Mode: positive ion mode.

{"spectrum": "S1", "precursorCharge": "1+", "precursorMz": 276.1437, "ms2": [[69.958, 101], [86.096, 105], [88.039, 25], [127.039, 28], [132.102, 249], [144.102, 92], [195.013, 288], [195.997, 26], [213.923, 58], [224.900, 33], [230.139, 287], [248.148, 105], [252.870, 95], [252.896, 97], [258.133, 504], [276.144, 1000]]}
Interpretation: The ion is C12H22NO6+.
Peak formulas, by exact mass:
  m/z 276.144 C12H22NO6+ precursor
  m/z 258.133 C12H20NO5+ loss of H2O
  m/z 248.148 C11H22NO5+ loss of CO
  m/z 230.139 C11H20NO4+ loss of CH2O2
  m/z 144.102 C7H14NO2+
  m/z 132.102 C6H14NO2+
  m/z 127.039 C6H7O3+
  m/z 88.039 C3H6NO2+
  m/z 86.096 C5H12N+

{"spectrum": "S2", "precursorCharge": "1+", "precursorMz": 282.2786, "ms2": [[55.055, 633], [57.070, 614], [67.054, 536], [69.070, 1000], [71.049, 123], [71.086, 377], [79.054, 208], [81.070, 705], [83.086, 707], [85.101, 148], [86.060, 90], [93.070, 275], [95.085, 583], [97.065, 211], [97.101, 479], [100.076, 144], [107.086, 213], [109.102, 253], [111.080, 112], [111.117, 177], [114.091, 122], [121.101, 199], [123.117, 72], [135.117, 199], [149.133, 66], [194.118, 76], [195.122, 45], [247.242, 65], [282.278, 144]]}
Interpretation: The ion is C18H36NO+.
Peak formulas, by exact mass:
  m/z 282.278 C18H36NO+ precursor
  m/z 247.242 C18H31+ loss of H2O + NH3
  m/z 149.133 C11H17+
  m/z 135.117 C10H15+
  m/z 123.117 C9H15+
  m/z 121.101 C9H13+
  m/z 114.091 C6H12NO+
  m/z 111.117 C8H15+
  m/z 111.080 C7H11O+
  m/z 109.102 C8H13+
  m/z 107.086 C8H11+
  m/z 100.076 C5H10NO+
  m/z 97.101 C7H13+
  m/z 97.065 C6H9O+
  m/z 95.085 C7H11+
  m/z 93.070 C7H9+
  m/z 86.060 C4H8NO+
  m/z 85.101 C6H13+
  m/z 83.086 C6H11+
  m/z 81.070 C6H9+
  m/z 79.054 C6H7+
  m/z 71.086 C5H11+
  m/z 71.049 C4H7O+
  m/z 69.070 C5H9+
  m/z 67.054 C5H7+
  m/z 57.070 C4H9+
  m/z 55.055 C4H7+

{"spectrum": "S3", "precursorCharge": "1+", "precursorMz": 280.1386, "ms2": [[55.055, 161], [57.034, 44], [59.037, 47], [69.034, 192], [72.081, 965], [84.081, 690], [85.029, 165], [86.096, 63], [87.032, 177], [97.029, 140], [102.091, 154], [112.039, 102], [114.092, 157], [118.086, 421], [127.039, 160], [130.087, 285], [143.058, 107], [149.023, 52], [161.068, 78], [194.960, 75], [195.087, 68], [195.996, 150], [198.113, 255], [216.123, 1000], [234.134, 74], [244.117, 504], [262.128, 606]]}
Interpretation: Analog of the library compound (CC(C)(C)C(N)C(=O)OCC(=O)C(O)C(O)C(O)CO); mass difference -14.0157, -CH2. So [M+H]+ of C11H21NO7. Treat the relationship as a lead only.
Peak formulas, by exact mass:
  m/z 262.128 C11H20NO6+ loss of H2O
  m/z 244.117 C11H18NO5+ loss of 2 H2O
  m/z 234.134 C10H20NO5+ loss of CH2O2
  m/z 216.123 C10H18NO4+ loss of CH2O2 + H2O
  m/z 198.113 C10H16NO3+ loss of CH6O4
  m/z 130.087 C6H12NO2+
  m/z 118.086 C5H12NO2+
  m/z 114.092 C6H12NO+
  m/z 102.091 C5H12NO+
  m/z 97.029 C5H5O2+
  m/z 86.096 C5H12N+
  m/z 85.029 C4H5O2+
  m/z 84.081 C5H10N+
  m/z 72.081 C4H10N+
  m/z 55.055 C4H7+

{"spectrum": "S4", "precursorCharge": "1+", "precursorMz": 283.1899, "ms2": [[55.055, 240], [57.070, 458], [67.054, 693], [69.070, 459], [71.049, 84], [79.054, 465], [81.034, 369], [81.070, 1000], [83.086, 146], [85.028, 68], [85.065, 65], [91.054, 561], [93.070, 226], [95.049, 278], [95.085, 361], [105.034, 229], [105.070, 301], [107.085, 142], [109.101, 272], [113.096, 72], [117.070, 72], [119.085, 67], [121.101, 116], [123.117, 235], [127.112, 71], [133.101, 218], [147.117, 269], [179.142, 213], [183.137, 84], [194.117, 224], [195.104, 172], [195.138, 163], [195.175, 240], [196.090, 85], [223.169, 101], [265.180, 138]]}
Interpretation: The ion is C16H27O4+.
Peak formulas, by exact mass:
  m/z 265.180 C16H25O3+ loss of H2O
  m/z 223.169 C14H23O2+ loss of C2H4O2
  m/z 195.175 C13H23O+ loss of C3H4O3
  m/z 195.138 C12H19O2+ loss of C4H8O2
  m/z 179.142 C12H19O+
  m/z 147.117 C11H15+
  m/z 133.101 C10H13+
  m/z 127.112 C8H15O+
  m/z 123.117 C9H15+
  m/z 121.101 C9H13+
  m/z 119.085 C9H11+
  m/z 117.070 C9H9+
  m/z 113.096 C7H13O+
  m/z 109.101 C8H13+
  m/z 107.085 C8H11+
  m/z 105.070 C8H9+
  m/z 105.034 C7H5O+
  m/z 95.085 C7H11+
  m/z 95.049 C6H7O+
  m/z 93.070 C7H9+
  m/z 91.054 C7H7+
  m/z 85.065 C5H9O+
  m/z 85.028 C4H5O2+
  m/z 83.086 C6H11+
  m/z 81.070 C6H9+
  m/z 81.034 C5H5O+
  m/z 79.054 C6H7+
  m/z 71.049 C4H7O+
  m/z 69.070 C5H9+
  m/z 67.054 C5H7+
  m/z 57.070 C4H9+
  m/z 55.055 C4H7+

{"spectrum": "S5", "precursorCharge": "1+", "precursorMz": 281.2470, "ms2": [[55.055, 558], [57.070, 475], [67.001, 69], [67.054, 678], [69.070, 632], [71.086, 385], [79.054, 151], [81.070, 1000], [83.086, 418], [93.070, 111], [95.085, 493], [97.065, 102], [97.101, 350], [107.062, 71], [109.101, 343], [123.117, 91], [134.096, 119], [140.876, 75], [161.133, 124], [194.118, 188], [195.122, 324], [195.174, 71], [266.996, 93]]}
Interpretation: The ion is C18H33O2+. Likely class: Fatty Acyls.
Peak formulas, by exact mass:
  m/z 195.174 C13H23O+ loss of C5H10O
  m/z 123.117 C9H15+
  m/z 109.101 C8H13+
  m/z 97.101 C7H13+
  m/z 97.065 C6H9O+
  m/z 95.085 C7H11+
  m/z 93.070 C7H9+
  m/z 83.086 C6H11+
  m/z 81.070 C6H9+
  m/z 79.054 C6H7+
  m/z 71.086 C5H11+
  m/z 69.070 C5H9+
  m/z 67.054 C5H7+
  m/z 57.070 C4H9+
  m/z 55.055 C4H7+

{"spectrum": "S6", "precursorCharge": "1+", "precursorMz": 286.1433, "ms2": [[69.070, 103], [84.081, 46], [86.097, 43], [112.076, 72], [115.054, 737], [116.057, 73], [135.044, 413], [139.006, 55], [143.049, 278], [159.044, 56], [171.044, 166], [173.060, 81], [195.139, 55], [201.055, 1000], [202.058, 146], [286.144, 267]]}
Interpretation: [M+H]+ of Piperine (C17H19NO3); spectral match. O=C(C=CC=Cc1ccc2c(c1)OCO2)N1CCCCC1. (Alkaloids and derivatives).
Peak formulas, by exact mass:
  m/z 286.144 C17H20NO3+ precursor
  m/z 201.055 C12H9O3+ loss of C5H11N
  m/z 173.060 C11H9O2+
  m/z 171.044 C11H7O2+
  m/z 159.044 C10H7O2+
  m/z 143.049 C10H7O+
  m/z 135.044 C8H7O2+
  m/z 115.054 C9H7+
  m/z 112.076 C6H10NO+
  m/z 86.097 C5H12N+
  m/z 84.081 C5H10N+ tetrahydropyridinium (piperidine type)
  m/z 69.070 C5H9+

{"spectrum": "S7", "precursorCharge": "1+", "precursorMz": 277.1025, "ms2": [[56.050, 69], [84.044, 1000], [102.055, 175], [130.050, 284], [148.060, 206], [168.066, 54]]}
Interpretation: C10H16N2O7, [M+H]+: .gamma.-Glutamyl-L-glutamic Acid or an isomer (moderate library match). NC(CCC(=O)NC(CCC(=O)O)C(=O)O)C(=O)O. Class: Organic acids and derivatives > Carboxylic acids and derivatives.
Peak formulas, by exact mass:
  m/z 168.066 C8H10NO3+
  m/z 148.060 C5H10NO4+
  m/z 130.050 C5H8NO3+
  m/z 102.055 C4H8NO2+
  m/z 84.044 C4H6NO+
  m/z 56.050 C3H6N+

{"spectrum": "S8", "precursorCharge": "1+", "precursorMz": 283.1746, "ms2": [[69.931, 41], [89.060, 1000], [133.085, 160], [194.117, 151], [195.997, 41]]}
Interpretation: Best structure, with high confidence: Hexaethylene glycol, OCCOCCOCCOCCOCCOCCO (C12H26O7, [M+H]+). Likely class: Organooxygen compounds.
Chance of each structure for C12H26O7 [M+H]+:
  Hexaethylene glycol, OCCOCCOCCOCCOCCOCCO: 90%
  not listed: 10%
Peak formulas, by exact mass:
  m/z 133.085 C6H13O3+
  m/z 89.060 C4H9O2+

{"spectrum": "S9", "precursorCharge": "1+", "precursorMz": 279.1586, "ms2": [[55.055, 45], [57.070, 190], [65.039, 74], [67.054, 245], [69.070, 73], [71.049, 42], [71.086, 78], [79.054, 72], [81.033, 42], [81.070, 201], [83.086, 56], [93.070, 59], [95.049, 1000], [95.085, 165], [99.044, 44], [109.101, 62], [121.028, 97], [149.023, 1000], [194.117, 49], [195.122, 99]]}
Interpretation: Likely formula C16H22O4 ([M+H]+, ion C16H23O4+).
Chance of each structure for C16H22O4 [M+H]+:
  Dibutyl phthalate, CCCCOC(=O)c1ccccc1C(=O)OCCCC: 20%
  Diisobutyl phthalate, CC(C)COC(=O)c1ccccc1C(=O)OCC(C)C: 7%
  Dibutyl terephthalate, CCCCOC(=O)c1ccc(C(=O)OCCCC)cc1: 5%
  dibutyl benzene-1,3-dicarboxylate, CCCCOC(=O)c1cccc(C(=O)OCCCC)c1: 3%
  not listed: 65%
Peak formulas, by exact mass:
  m/z 149.023 C8H5O3+
  m/z 121.028 C7H5O2+
  m/z 109.101 C8H13+
  m/z 99.044 C5H7O2+
  m/z 95.085 C7H11+
  m/z 95.049 C6H7O+
  m/z 93.070 C7H9+
  m/z 83.086 C6H11+
  m/z 81.070 C6H9+
  m/z 81.033 C5H5O+
  m/z 79.054 C6H7+
  m/z 71.086 C5H11+
  m/z 71.049 C4H7O+
  m/z 69.070 C5H9+
  m/z 67.054 C5H7+
  m/z 65.039 C5H5+
  m/z 57.070 C4H9+
  m/z 55.055 C4H7+

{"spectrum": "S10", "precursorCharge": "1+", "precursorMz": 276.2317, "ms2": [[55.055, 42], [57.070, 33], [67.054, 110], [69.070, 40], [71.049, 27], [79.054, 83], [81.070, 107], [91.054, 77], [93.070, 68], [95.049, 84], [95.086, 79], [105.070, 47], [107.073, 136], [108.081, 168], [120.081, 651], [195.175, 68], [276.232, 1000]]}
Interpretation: The ion is C18H30NO+.
Peak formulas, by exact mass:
  m/z 276.232 C18H30NO+ precursor
  m/z 195.175 C13H23O+ loss of C5H7N
  m/z 120.081 C8H10N+
  m/z 108.081 C7H10N+
  m/z 107.073 C7H9N+•
  m/z 105.070 C8H9+
  m/z 95.086 C7H11+
  m/z 95.049 C6H7O+
  m/z 93.070 C7H9+
  m/z 91.054 C7H7+
  m/z 81.070 C6H9+
  m/z 79.054 C6H7+
  m/z 71.049 C4H7O+
  m/z 69.070 C5H9+
  m/z 67.054 C5H7+
  m/z 57.070 C4H9+
  m/z 55.055 C4H7+

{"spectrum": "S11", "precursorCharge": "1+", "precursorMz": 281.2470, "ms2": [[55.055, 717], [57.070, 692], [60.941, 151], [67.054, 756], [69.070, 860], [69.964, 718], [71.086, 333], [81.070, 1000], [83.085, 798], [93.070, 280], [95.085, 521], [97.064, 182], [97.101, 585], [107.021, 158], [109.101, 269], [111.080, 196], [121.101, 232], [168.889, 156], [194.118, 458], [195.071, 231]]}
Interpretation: The ion is C18H33O2+. Likely class: Fatty Acyls.
Peak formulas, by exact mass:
  m/z 121.101 C9H13+
  m/z 111.080 C7H11O+
  m/z 109.101 C8H13+
  m/z 97.101 C7H13+
  m/z 97.064 C6H9O+
  m/z 95.085 C7H11+
  m/z 93.070 C7H9+
  m/z 83.085 C6H11+
  m/z 81.070 C6H9+
  m/z 71.086 C5H11+
  m/z 69.070 C5H9+
  m/z 67.054 C5H7+
  m/z 57.070 C4H9+
  m/z 55.055 C4H7+

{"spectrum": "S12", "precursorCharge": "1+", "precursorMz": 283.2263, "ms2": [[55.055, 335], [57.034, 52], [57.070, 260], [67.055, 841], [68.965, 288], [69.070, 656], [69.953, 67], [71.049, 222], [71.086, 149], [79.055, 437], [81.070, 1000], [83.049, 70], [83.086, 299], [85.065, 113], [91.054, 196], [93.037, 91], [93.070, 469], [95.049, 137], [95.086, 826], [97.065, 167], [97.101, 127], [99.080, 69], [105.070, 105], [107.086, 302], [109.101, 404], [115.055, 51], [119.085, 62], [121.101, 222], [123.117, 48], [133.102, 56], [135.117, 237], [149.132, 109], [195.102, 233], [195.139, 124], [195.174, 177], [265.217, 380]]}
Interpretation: The ion is C17H31O3+.
Peak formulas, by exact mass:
  m/z 265.217 C17H29O2+ loss of H2O
  m/z 195.174 C13H23O+ loss of C4H8O2
  m/z 195.139 C12H19O2+ loss of C5H12O
  m/z 149.132 C11H17+
  m/z 135.117 C10H15+
  m/z 133.102 C10H13+
  m/z 123.117 C9H15+
  m/z 121.101 C9H13+
  m/z 119.085 C9H11+
  m/z 115.055 C9H7+
  m/z 109.101 C8H13+
  m/z 107.086 C8H11+
  m/z 105.070 C8H9+
  m/z 99.080 C6H11O+
  m/z 97.101 C7H13+
  m/z 97.065 C6H9O+
  m/z 95.086 C7H11+
  m/z 95.049 C6H7O+
  m/z 93.070 C7H9+
  m/z 91.054 C7H7+
  m/z 85.065 C5H9O+
  m/z 83.086 C6H11+
  m/z 83.049 C5H7O+
  m/z 81.070 C6H9+
  m/z 79.055 C6H7+
  m/z 71.086 C5H11+
  m/z 71.049 C4H7O+
  m/z 69.070 C5H9+
  m/z 67.055 C5H7+
  m/z 57.070 C4H9+
  m/z 57.034 C3H5O+
  m/z 55.055 C4H7+

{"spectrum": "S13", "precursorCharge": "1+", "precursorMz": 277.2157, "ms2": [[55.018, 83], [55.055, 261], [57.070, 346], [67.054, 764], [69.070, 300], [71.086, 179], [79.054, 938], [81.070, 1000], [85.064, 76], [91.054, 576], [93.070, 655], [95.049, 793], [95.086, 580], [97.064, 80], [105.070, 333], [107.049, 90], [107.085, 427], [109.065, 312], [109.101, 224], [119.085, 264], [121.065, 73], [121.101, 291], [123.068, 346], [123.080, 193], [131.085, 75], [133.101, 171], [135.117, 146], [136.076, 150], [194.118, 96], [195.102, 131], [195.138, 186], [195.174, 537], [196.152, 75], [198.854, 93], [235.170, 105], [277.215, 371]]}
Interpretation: The ion is C18H29O2+.
Peak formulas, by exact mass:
  m/z 277.215 C18H29O2+ precursor
  m/z 235.170 C15H23O2+ loss of C3H6
  m/z 195.174 C13H23O+ loss of C5H6O
  m/z 195.138 C12H19O2+ loss of C6H10
  m/z 135.117 C10H15+
  m/z 133.101 C10H13+
  m/z 131.085 C10H11+
  m/z 123.080 C8H11O+
  m/z 121.101 C9H13+
  m/z 121.065 C8H9O+
  m/z 119.085 C9H11+
  m/z 109.101 C8H13+
  m/z 109.065 C7H9O+
  m/z 107.085 C8H11+
  m/z 107.049 C7H7O+
  m/z 105.070 C8H9+
  m/z 97.064 C6H9O+
  m/z 95.086 C7H11+
  m/z 95.049 C6H7O+
  m/z 93.070 C7H9+
  m/z 91.054 C7H7+
  m/z 85.064 C5H9O+
  m/z 81.070 C6H9+
  m/z 79.054 C6H7+
  m/z 71.086 C5H11+
  m/z 69.070 C5H9+
  m/z 67.054 C5H7+
  m/z 57.070 C4H9+
  m/z 55.055 C4H7+
  m/z 55.018 C3H3O+

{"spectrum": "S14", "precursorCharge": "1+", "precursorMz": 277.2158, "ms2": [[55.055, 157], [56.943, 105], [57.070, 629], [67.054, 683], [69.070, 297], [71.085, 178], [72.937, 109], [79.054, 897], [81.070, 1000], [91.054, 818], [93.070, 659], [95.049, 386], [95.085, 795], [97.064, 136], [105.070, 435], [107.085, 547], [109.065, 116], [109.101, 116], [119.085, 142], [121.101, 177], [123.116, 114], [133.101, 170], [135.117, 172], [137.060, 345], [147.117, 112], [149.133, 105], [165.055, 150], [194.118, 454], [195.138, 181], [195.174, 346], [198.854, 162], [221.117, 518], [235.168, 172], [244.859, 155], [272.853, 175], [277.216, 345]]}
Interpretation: The ion is C18H29O2+.
Peak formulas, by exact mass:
  m/z 277.216 C18H29O2+ precursor
  m/z 235.168 C15H23O2+ loss of C3H6
  m/z 195.174 C13H23O+ loss of C5H6O
  m/z 195.138 C12H19O2+ loss of C6H10
  m/z 149.133 C11H17+
  m/z 147.117 C11H15+
  m/z 137.060 C8H9O2+
  m/z 135.117 C10H15+
  m/z 133.101 C10H13+
  m/z 123.116 C9H15+
  m/z 121.101 C9H13+
  m/z 119.085 C9H11+
  m/z 109.101 C8H13+
  m/z 109.065 C7H9O+
  m/z 107.085 C8H11+
  m/z 105.070 C8H9+
  m/z 97.064 C6H9O+
  m/z 95.085 C7H11+
  m/z 95.049 C6H7O+
  m/z 93.070 C7H9+
  m/z 91.054 C7H7+
  m/z 81.070 C6H9+
  m/z 79.054 C6H7+
  m/z 71.085 C5H11+
  m/z 69.070 C5H9+
  m/z 67.054 C5H7+
  m/z 57.070 C4H9+
  m/z 55.055 C4H7+

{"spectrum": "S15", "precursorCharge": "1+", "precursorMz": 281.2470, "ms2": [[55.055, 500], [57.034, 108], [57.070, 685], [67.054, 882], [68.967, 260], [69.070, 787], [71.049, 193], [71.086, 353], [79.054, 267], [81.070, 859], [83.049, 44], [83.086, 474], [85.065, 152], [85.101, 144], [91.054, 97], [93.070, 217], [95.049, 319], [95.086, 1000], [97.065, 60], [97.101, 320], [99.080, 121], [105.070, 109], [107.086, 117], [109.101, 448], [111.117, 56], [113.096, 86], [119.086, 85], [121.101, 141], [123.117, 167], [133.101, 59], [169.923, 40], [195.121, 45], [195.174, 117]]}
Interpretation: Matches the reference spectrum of FA 18:2: C18H32O2, ion [M+H]+. (fatty acid).
Peak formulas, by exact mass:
  m/z 133.101 C10H13+
  m/z 123.117 C9H15+
  m/z 121.101 C9H13+
  m/z 119.086 C9H11+
  m/z 111.117 C8H15+
  m/z 109.101 C8H13+
  m/z 107.086 C8H11+
  m/z 105.070 C8H9+
  m/z 99.080 C6H11O+
  m/z 97.101 C7H13+
  m/z 97.065 C6H9O+
  m/z 95.086 C7H11+
  m/z 95.049 C6H7O+
  m/z 93.070 C7H9+
  m/z 91.054 C7H7+
  m/z 85.065 C5H9O+
  m/z 83.086 C6H11+
  m/z 83.049 C5H7O+
  m/z 81.070 C6H9+
  m/z 79.054 C6H7+
  m/z 71.086 C5H11+
  m/z 71.049 C4H7O+
  m/z 69.070 C5H9+
  m/z 67.054 C5H7+
  m/z 57.070 C4H9+
  m/z 55.055 C4H7+

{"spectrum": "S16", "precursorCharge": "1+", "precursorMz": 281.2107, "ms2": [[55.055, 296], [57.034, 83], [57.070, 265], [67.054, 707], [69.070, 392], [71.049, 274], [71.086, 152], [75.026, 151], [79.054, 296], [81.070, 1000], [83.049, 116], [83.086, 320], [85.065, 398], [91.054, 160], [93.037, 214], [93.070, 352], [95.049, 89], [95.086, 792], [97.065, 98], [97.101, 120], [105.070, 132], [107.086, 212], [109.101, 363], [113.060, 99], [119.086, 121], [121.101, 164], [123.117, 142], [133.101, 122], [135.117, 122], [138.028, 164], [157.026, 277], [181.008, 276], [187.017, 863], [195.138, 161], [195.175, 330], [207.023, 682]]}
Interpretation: The ion is C17H29O3+.
Peak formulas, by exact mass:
  m/z 195.175 C13H23O+ loss of C4H6O2
  m/z 195.138 C12H19O2+ loss of C5H10O
  m/z 135.117 C10H15+
  m/z 133.101 C10H13+
  m/z 123.117 C9H15+
  m/z 121.101 C9H13+
  m/z 119.086 C9H11+
  m/z 113.060 C6H9O2+
  m/z 109.101 C8H13+
  m/z 107.086 C8H11+
  m/z 105.070 C8H9+
  m/z 97.101 C7H13+
  m/z 97.065 C6H9O+
  m/z 95.086 C7H11+
  m/z 95.049 C6H7O+
  m/z 93.070 C7H9+
  m/z 91.054 C7H7+
  m/z 85.065 C5H9O+
  m/z 83.086 C6H11+
  m/z 83.049 C5H7O+
  m/z 81.070 C6H9+
  m/z 79.054 C6H7+
  m/z 71.086 C5H11+
  m/z 71.049 C4H7O+
  m/z 69.070 C5H9+
  m/z 67.054 C5H7+
  m/z 57.070 C4H9+
  m/z 57.034 C3H5O+
  m/z 55.055 C4H7+

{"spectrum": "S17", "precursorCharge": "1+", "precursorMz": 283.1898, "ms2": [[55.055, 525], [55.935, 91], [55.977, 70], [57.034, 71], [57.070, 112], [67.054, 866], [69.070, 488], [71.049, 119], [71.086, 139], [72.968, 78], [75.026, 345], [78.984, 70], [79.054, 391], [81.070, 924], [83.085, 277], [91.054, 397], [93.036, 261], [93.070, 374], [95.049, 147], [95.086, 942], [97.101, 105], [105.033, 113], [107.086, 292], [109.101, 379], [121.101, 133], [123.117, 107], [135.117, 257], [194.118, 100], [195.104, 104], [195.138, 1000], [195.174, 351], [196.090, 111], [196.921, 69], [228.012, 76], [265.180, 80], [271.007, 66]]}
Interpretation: The ion is C16H27O4+.
Peak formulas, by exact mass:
  m/z 265.180 C16H25O3+ loss of H2O
  m/z 195.174 C13H23O+ loss of C3H4O3
  m/z 195.138 C12H19O2+ loss of C4H8O2
  m/z 135.117 C10H15+
  m/z 123.117 C9H15+
  m/z 121.101 C9H13+
  m/z 109.101 C8H13+
  m/z 107.086 C8H11+
  m/z 105.033 C7H5O+
  m/z 97.101 C7H13+
  m/z 95.086 C7H11+
  m/z 95.049 C6H7O+
  m/z 93.070 C7H9+
  m/z 91.054 C7H7+
  m/z 83.085 C6H11+
  m/z 81.070 C6H9+
  m/z 79.054 C6H7+
  m/z 71.086 C5H11+
  m/z 71.049 C4H7O+
  m/z 69.070 C5H9+
  m/z 67.054 C5H7+
  m/z 57.070 C4H9+
  m/z 57.034 C3H5O+
  m/z 55.055 C4H7+

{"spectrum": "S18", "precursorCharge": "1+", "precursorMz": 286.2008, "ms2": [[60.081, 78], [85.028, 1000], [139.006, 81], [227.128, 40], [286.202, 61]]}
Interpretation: The ion is C15H28NO4+. Likely class: Fatty Acyls.
Peak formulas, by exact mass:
  m/z 286.202 C15H28NO4+ precursor
  m/z 227.128 C12H19O4+ loss of C3H9N
  m/z 85.028 C4H5O2+
  m/z 60.081 C3H10N+
